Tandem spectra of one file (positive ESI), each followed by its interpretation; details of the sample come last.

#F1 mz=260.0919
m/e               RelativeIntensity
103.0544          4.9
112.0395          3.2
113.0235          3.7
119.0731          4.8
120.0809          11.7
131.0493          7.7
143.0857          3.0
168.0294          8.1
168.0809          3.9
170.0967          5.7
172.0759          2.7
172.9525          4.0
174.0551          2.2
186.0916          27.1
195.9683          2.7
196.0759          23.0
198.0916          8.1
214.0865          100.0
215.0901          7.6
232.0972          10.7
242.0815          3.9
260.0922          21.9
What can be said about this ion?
Composition C14H14NO4+; not identified further. Likely class: Carboxylic acids and derivatives. Retention time: 4.3 min.
Assigned peaks: 103.0544 C8H7+; 131.0493 C9H7O+; 168.0294 C7H6NO4+ (C7H8 lost); 170.0967 C12H12N+ (C2H2O4 lost); 186.0916 C12H12NO+ (C2H2O3 lost); 196.0759 C13H10NO+ (CH2O2 + H2O lost); 198.0916 C13H12NO+ (CH2O3 lost); 214.0865 C13H12NO2+ (CH2O2 lost); 232.0972 C13H14NO3+ (CO lost); 260.0922 C14H14NO4+ (precursor)

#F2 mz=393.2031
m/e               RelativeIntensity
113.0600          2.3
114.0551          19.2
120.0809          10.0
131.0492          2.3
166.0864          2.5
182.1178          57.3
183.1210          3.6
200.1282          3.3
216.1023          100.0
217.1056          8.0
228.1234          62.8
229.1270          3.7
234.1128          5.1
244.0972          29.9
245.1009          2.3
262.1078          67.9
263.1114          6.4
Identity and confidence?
Ion C20H29N2O6+, likely [M+H]+ of C20H28N2O6; structure open. Likely class: Carboxylic acids and derivatives. Retention time: 4.3 min.
Assigned peaks: 114.0551 C5H8NO2+; 182.1178 C10H16NO2+; 216.1023 C13H14NO2+; 228.1234 C11H18NO4+; 234.1128 C13H16NO3+; 244.0972 C14H14NO3+; 262.1078 C14H16NO4+

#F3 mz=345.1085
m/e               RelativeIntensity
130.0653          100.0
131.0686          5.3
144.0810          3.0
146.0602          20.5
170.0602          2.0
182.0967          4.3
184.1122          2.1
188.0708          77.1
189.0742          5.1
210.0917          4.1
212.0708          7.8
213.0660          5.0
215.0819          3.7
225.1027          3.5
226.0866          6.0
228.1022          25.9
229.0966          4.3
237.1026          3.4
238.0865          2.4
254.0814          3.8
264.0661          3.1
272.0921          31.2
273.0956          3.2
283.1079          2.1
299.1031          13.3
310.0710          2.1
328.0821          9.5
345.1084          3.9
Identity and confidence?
Ion C17H17N2O6+, likely [M+H]+ of C17H16N2O6; structure open. Retention time: 4.3 min.
Assigned peaks: 130.0653 C9H8N+; 146.0602 C9H8NO+; 182.0967 C13H12N+; 188.0708 C11H10NO2+; 210.0917 C14H12NO+; 212.0708 C13H10NO2+; 213.0660 C12H9N2O2+; 226.0866 C14H12NO2+; 228.1022 C14H14NO2+; 229.0966 C13H13N2O2+; 272.0921 C15H14NO4+ (C2H3NO2 lost); 299.1031 C16H15N2O4+ (CH2O2 lost); 328.0821 C17H14NO6+ (NH3 lost); 345.1084 C17H17N2O6+ (precursor)

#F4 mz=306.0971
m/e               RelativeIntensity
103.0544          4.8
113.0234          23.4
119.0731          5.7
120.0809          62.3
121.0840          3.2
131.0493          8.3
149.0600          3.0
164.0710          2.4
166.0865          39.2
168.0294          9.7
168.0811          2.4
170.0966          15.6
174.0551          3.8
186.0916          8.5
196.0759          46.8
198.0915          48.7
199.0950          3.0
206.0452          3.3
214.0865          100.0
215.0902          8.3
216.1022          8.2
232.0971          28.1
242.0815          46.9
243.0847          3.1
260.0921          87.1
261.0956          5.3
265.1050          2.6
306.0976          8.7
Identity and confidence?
Composition C15H16NO6+; not identified further. Likely class: Carboxylic acids and derivatives. Retention time: 4.4 min.
Assigned peaks: 103.0544 C8H7+; 113.0234 C5H5O3+; 131.0493 C9H7O+; 166.0865 C9H12NO2+; 168.0294 C7H6NO4+; 170.0966 C12H12N+; 186.0916 C12H12NO+; 196.0759 C13H10NO+; 198.0915 C13H12NO+; 214.0865 C13H12NO2+ (C2H4O4 lost); 216.1022 C13H14NO2+ (C2H2O4 lost); 232.0971 C13H14NO3+ (C2H2O3 lost); 242.0815 C14H12NO3+ (CH2O2 + H2O lost); 260.0921 C14H14NO4+ (CH2O2 lost); 306.0976 C15H16NO6+ (precursor)

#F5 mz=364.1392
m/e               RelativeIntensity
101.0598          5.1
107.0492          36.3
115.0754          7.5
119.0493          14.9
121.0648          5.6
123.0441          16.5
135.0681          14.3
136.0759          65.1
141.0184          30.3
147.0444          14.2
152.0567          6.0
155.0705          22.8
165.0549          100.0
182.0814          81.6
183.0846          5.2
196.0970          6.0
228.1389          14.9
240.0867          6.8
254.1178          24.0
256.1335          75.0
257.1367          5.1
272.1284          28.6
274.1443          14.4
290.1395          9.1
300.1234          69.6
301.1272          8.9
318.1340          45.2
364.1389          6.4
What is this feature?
Composition C18H22NO7+; not identified further. Likely class: Carboxylic acids and derivatives. Retention time: 4.4 min.
Assigned peaks: 101.0598 C5H9O2+; 107.0492 C7H7O+; 115.0754 C6H11O2+; 119.0493 C8H7O+; 121.0648 C8H9O+; 123.0441 C7H7O2+; 135.0681 C8H9NO+•; 136.0759 C8H10NO+; 141.0184 C6H5O4+; 147.0444 C9H7O2+; 155.0705 C8H11O3+; 165.0549 C9H9O3+; 182.0814 C9H12NO3+; 196.0970 C10H14NO3+; 228.1389 C15H18NO+; 240.0867 C11H14NO5+; 254.1178 C16H16NO2+; 256.1335 C16H18NO2+; 272.1284 C16H18NO3+ (C2H4O4 lost); 274.1443 C16H20NO3+ (C2H2O4 lost); 290.1395 C16H20NO4+ (C2H2O3 lost); 300.1234 C17H18NO4+ (CH2O2 + H2O lost); 318.1340 C17H20NO5+ (CH2O2 lost); 364.1389 C18H22NO7+ (precursor)

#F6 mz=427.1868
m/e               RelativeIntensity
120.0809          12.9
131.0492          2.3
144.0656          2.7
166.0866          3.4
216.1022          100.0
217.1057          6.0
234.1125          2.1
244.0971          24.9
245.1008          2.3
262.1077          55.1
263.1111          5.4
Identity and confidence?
Ion C23H27N2O6+, likely [M+H]+ of C23H26N2O6; structure open. Likely class: Carboxylic acids and derivatives. Retention time: 4.5 min.
Candidates for C23H26N2O6 [M+H]+, with the chance of each: O=C(CCCC(=O)NC(Cc1ccccc1)C(=O)O)NC(Cc1ccccc1)C(=O)O (in silico) (0.12); other (0.88)
Assigned peaks: 216.1022 C13H14NO2+; 244.0971 C14H14NO3+; 262.1077 C14H16NO4+

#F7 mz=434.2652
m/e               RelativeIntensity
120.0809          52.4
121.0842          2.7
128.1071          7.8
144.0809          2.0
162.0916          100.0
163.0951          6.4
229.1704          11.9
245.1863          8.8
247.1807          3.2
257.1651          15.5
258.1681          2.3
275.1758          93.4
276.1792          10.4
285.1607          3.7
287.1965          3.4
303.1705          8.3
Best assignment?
Ion C23H36N3O5+, likely [M+H]+ of C23H35N3O5; structure open. Retention time: 4.9 min.
Assigned peaks: 128.1071 C7H14NO+; 162.0916 C10H12NO+; 229.1704 C15H21N2+; 245.1863 C12H25N2O3+; 257.1651 C16H21N2O+; 275.1758 C16H23N2O2+; 303.1705 C17H23N2O3+

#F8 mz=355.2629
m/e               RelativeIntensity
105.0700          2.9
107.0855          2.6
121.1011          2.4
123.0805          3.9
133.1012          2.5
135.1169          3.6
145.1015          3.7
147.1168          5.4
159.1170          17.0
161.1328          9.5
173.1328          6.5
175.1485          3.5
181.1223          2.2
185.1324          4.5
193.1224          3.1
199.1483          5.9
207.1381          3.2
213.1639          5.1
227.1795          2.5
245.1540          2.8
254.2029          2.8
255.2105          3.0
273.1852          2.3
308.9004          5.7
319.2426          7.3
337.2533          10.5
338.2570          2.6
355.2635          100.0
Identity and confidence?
Composition C24H35O2+; not identified further. Likely class: Steroids and steroid derivatives. Retention time: 5.5 min.
Assigned peaks: 105.0700 C8H9+; 107.0855 C8H11+; 121.1011 C9H13+; 123.0805 C8H11O+; 133.1012 C10H13+; 135.1169 C10H15+; 145.1015 C11H13+; 147.1168 C11H15+; 159.1170 C12H15+; 161.1328 C12H17+; 173.1328 C13H17+; 175.1485 C13H19+; 181.1223 C11H17O2+; 185.1324 C14H17+; 193.1224 C12H17O2+; 199.1483 C15H19+; 207.1381 C13H19O2+; 213.1639 C16H21+; 227.1795 C17H23+; 245.1540 C16H21O2+; 254.2029 C19H26+•; 255.2105 C19H27+; 273.1852 C18H25O2+ (C6H10 lost); 319.2426 C24H31+ (2 H2O lost); 337.2533 C24H33O+ (H2O lost); 355.2635 C24H35O2+ (precursor)

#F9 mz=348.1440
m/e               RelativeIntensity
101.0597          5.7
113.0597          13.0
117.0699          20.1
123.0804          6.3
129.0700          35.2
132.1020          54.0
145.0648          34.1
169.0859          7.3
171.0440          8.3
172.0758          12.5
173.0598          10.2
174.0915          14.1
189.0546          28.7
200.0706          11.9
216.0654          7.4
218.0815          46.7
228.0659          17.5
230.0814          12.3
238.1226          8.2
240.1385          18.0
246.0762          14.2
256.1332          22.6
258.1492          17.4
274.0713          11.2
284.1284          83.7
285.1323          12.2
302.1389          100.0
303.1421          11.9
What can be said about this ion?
Ion C18H22NO6+, likely [M+H]+ of C18H21NO6; structure open. Likely class: Carboxylic acids and derivatives. Retention time: 5.6 min.
Assigned peaks: 101.0597 C5H9O2+; 113.0597 C6H9O2+; 117.0699 C9H9+; 123.0804 C8H11O+; 129.0700 C10H9+; 132.1020 C6H14NO2+; 145.0648 C10H9O+; 169.0859 C9H13O3+; 171.0440 C11H7O2+; 172.0758 C11H10NO+; 173.0598 C11H9O2+; 174.0915 C11H12NO+; 189.0546 C11H9O3+; 200.0706 C12H10NO2+; 216.0654 C12H10NO3+; 218.0815 C12H12NO3+; 228.0659 C13H10NO3+; 230.0814 C13H12NO3+; 238.1226 C16H16NO+; 240.1385 C16H18NO+; 246.0762 C13H12NO4+; 256.1332 C16H18NO2+ (C2H4O4 lost); 258.1492 C16H20NO2+ (C2H2O4 lost); 274.0713 C14H12NO5+ (C4H10O lost); 284.1284 C17H18NO3+ (CH2O2 + H2O lost); 302.1389 C17H20NO4+ (CH2O2 lost)

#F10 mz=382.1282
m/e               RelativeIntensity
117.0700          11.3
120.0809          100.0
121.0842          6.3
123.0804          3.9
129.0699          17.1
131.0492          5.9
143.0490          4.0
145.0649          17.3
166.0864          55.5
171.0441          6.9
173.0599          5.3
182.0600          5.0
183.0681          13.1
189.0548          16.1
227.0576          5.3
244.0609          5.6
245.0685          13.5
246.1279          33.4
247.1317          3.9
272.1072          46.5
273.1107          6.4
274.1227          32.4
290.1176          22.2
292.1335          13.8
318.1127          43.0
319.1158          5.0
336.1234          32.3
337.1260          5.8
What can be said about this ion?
Composition C21H20NO6+; not identified further. Likely class: Carboxylic acids and derivatives. Retention time: 5.6 min.
Assigned peaks: 117.0700 C9H9+; 129.0699 C10H9+; 131.0492 C9H7O+; 143.0490 C10H7O+; 145.0649 C10H9O+; 166.0864 C9H12NO2+; 171.0441 C11H7O2+; 173.0599 C11H9O2+; 182.0600 C12H8NO+; 183.0681 C12H9NO+•; 189.0548 C11H9O3+; 244.0609 C13H10NO4+; 245.0685 C13H11NO4+•; 246.1279 C18H16N+; 272.1072 C19H14NO+; 274.1227 C19H16NO+; 290.1176 C19H16NO2+ (C2H4O4 lost); 292.1335 C19H18NO2+ (C2H2O4 lost); 318.1127 C20H16NO3+ (CH2O2 + H2O lost); 336.1234 C20H18NO4+ (CH2O2 lost)

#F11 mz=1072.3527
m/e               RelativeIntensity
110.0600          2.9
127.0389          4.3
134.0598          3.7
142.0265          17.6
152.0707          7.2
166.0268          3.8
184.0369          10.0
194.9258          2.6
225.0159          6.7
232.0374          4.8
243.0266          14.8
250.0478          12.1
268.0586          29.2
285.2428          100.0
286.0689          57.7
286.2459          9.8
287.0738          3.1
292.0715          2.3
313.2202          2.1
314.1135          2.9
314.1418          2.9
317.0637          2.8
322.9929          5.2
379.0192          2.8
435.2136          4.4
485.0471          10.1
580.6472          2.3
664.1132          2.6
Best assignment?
No annotation. Retention time: 6.1 min.

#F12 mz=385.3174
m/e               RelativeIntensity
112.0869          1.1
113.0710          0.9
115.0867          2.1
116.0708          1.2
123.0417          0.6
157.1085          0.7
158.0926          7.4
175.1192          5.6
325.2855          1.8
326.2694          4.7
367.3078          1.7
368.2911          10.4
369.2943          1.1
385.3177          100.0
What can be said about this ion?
Ion C20H41N4O3+, likely [M+H]+ of C20H40N4O3; structure open. Likely class: Carboxylic acids and derivatives. Retention time: 6.2 min.
Candidates for C20H40N4O3 [M+H]+, with the chance of each: C14:0 N-Acyl Arginine, CCCCCCCCCCCCCC(=O)NC(CCCN=C(N)N)C(=O)O (0.21); other (0.79)
Assigned peaks: 112.0869 C5H10N3+; 113.0710 C5H9N2O+; 115.0867 C5H11N2O+; 116.0708 C5H10NO2+; 157.1085 C6H13N4O+; 158.0926 C6H12N3O2+; 175.1192 C6H15N4O2+; 325.2855 C19H37N2O2+ (CH4N2O lost); 326.2694 C19H36NO3+ (CH5N3 lost); 367.3078 C20H39N4O2+ (H2O lost); 368.2911 C20H38N3O3+ (NH3 lost); 385.3177 C20H41N4O3+ (precursor)

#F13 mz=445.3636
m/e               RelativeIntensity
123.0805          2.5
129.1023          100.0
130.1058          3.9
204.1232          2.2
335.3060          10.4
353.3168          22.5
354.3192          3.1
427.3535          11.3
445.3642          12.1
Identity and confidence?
Ion C24H49N2O5+; neutral C24H48N2O5, RDBE 2; structure open. Retention time: 6.2 min.
Assigned peaks: 129.1023 C6H13N2O+; 335.3060 C21H39N2O+; 353.3168 C21H41N2O2+ (C3H8O3 lost); 427.3535 C24H47N2O4+ (H2O lost); 445.3642 C24H49N2O5+ (precursor)

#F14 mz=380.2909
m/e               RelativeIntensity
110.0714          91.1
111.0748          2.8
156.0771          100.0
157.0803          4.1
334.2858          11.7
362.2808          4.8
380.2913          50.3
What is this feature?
Ion C21H38N3O3+, likely [M+H]+ of C21H37N3O3; structure open. Likely class: Carboxylic acids and derivatives. Retention time: 6.4 min.
Candidates for C21H37N3O3 [M+H]+, with the chance of each: 3-(1H-imidazol-5-yl)-2-(pentadecanoylamino)propanoic acid, CCCCCCCCCCCCCCC(=O)NC(Cc1cnc[nH]1)C(=O)O (in silico) (0.09); His-C15:0, CCCCCCCCCCCCCCC(=O)NC(Cc1ncc[nH]1)C(=O)O (0.05); other (0.86)
Assigned peaks: 110.0714 C5H8N3+; 156.0771 C6H10N3O2+; 334.2858 C20H36N3O+ (CH2O2 lost); 362.2808 C21H36N3O2+ (H2O lost); 380.2913 C21H38N3O3+ (precursor)

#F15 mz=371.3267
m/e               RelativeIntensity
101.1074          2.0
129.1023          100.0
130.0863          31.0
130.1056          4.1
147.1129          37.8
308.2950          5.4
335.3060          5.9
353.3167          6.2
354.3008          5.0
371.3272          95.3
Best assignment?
Composition C21H43N2O3+; not identified further. Likely class: Carboxylic acids and derivatives. Retention time: 6.4 min.
Assigned peaks: 129.1023 C6H13N2O+; 130.0863 C6H12NO2+; 147.1129 C6H15N2O2+; 308.2950 C20H38NO+ (CH5NO2 lost); 335.3060 C21H39N2O+ (2 H2O lost); 353.3167 C21H41N2O2+ (H2O lost); 354.3008 C21H40NO3+ (NH3 lost); 371.3272 C21H43N2O3+ (precursor)

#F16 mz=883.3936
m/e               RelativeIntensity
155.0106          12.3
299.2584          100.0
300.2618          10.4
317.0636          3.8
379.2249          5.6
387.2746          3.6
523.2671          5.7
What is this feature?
Unassigned. Retention time: 6.4 min.

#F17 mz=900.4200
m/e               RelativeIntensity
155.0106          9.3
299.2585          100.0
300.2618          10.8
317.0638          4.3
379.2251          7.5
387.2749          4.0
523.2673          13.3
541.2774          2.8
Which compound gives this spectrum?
Unassigned. Retention time: 6.4 min.

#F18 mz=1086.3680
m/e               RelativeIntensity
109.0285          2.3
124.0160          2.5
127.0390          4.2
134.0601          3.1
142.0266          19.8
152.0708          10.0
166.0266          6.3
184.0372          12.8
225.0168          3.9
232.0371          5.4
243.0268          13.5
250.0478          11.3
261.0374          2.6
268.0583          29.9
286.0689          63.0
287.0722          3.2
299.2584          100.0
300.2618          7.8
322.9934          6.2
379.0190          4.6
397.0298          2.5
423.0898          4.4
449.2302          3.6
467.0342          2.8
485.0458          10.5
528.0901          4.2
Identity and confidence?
Unassigned. Retention time: 6.5 min.

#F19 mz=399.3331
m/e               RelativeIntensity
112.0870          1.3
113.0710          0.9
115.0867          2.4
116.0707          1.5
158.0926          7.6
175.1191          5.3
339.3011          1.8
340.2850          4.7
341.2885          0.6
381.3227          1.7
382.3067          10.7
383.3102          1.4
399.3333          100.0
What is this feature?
Ion C21H43N4O3+, likely [M+H]+ of C21H42N4O3; structure open. Likely class: Carboxylic acids and derivatives. Retention time: 6.5 min.
Assigned peaks: 112.0870 C5H10N3+; 113.0710 C5H9N2O+; 115.0867 C5H11N2O+; 116.0707 C5H10NO2+; 158.0926 C6H12N3O2+; 175.1191 C6H15N4O2+; 339.3011 C20H39N2O2+ (CH4N2O lost); 340.2850 C20H38NO3+ (CH5N3 lost); 381.3227 C21H41N4O2+ (H2O lost); 382.3067 C21H40N3O3+ (NH3 lost); 399.3333 C21H43N4O3+ (precursor)

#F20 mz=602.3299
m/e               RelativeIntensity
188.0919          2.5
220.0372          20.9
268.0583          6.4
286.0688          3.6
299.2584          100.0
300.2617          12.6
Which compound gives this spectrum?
No annotation. Retention time: 6.6 min.

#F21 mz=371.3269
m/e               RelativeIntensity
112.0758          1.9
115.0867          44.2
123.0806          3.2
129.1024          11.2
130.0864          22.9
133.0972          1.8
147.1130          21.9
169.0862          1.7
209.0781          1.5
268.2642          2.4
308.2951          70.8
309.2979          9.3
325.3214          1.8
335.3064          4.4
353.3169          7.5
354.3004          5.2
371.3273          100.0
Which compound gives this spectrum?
Composition C21H43N2O3+; not identified further. Likely class: Carboxylic acids and derivatives. Retention time: 6.7 min.
Assigned peaks: 115.0867 C5H11N2O+; 123.0806 C8H11O+; 129.1024 C6H13N2O+; 130.0864 C6H12NO2+; 147.1130 C6H15N2O2+; 308.2951 C20H38NO+ (CH5NO2 lost); 335.3064 C21H39N2O+ (2 H2O lost); 353.3169 C21H41N2O2+ (H2O lost); 354.3004 C21H40NO3+ (NH3 lost); 371.3273 C21H43N2O3+ (precursor)

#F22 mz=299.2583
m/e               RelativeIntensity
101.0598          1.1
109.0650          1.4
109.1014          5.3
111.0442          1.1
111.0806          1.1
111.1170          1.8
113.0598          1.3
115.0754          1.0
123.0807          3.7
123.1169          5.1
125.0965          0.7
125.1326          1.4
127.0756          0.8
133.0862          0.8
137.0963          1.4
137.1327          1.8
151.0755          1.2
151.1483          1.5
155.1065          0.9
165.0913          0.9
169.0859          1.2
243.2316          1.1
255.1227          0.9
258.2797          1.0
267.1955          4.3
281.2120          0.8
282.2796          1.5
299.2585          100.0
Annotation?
Composition C18H35O3+; not identified further. Retention time: 6.9 min.
Assigned peaks: 101.0598 C5H9O2+; 109.0650 C7H9O+; 109.1014 C8H13+; 111.0442 C6H7O2+; 111.0806 C7H11O+; 111.1170 C8H15+; 113.0598 C6H9O2+; 115.0754 C6H11O2+; 123.0807 C8H11O+; 123.1169 C9H15+; 125.0965 C8H13O+; 125.1326 C9H17+; 127.0756 C7H11O2+; 137.0963 C9H13O+; 137.1327 C10H17+; 151.1483 C11H19+; 155.1065 C9H15O2+; 243.2316 C15H31O2+ (C3H4O lost); 299.2585 C18H35O3+ (precursor)

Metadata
Species: Streptomyces sp. OK210
Instrument: Q Exactive
Material: culture supernatant
Strain: Streptomyces sp. OK210
Extract: methanol-water (1:1)
Method: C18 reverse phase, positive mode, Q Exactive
Medium: R2A
Study: Populus trees 153 microbial isolates
